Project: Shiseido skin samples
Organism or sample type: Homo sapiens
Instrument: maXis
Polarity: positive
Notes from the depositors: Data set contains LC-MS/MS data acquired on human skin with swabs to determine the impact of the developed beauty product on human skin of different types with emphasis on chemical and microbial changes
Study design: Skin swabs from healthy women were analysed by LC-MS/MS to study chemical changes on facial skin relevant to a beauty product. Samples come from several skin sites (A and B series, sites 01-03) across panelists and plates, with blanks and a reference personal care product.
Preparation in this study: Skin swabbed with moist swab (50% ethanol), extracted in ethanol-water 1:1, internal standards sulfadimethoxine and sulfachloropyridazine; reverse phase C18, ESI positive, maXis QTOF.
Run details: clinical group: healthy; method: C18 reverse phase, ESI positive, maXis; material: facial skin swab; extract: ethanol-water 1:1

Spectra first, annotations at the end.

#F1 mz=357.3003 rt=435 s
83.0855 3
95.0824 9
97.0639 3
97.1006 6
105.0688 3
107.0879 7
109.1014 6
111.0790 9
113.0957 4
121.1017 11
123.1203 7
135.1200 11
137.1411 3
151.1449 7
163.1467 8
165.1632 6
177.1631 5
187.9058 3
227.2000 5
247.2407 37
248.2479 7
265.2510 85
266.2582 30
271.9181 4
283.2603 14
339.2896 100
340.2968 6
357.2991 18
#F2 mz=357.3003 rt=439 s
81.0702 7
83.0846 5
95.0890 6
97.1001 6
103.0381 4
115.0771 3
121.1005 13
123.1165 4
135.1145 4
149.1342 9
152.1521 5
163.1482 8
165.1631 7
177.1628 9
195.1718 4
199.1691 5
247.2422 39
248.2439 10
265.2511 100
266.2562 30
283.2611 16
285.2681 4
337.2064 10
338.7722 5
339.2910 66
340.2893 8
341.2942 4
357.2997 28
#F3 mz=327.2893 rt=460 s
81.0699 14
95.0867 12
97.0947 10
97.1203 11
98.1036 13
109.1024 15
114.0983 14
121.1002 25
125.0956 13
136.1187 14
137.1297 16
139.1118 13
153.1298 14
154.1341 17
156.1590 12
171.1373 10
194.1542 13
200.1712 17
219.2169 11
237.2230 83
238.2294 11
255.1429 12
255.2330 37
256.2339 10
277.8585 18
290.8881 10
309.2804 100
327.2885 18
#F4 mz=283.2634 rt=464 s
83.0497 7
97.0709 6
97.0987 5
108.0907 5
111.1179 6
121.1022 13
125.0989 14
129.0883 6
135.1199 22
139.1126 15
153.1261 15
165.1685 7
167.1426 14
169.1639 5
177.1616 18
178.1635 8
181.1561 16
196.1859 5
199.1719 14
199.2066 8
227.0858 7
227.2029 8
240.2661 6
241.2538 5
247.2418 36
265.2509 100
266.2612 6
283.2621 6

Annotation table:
F1 (357.3003): The precursor loses H2O (water) to 339.2896, C3H6O2 (methyl acetate or propionic acid) to 283.2603. [M+H]+ of C21H40O4. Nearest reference: MG 18:1; the fit is partial.
F2 (357.3003): [M+H]+ of C21H40O4. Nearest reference: MG 18:1; the fit is partial.
F3 (327.2893): The ion is C20H39O3+.
Structure candidates for C20H38O3 [M+H]+, most likely first: 0.19 1-hydroxybutan-2-yl (Z)-hexadec-9-enoate, CCCCCCC=CCCCCCCCC(=O)OC(CC)CO | 0.14 2-hydroxybutyl (Z)-hexadec-9-enoate, CCCCCCC=CCCCCCCCC(=O)OCC(O)CC | 0.05 (3-hydroxy-2-methylpropyl) (Z)-hexadec-9-enoate, CCCCCCC=CCCCCCCCC(=O)OCC(C)CO | 0.62 something else
F4 (283.2634): The ion is C18H35O2+.
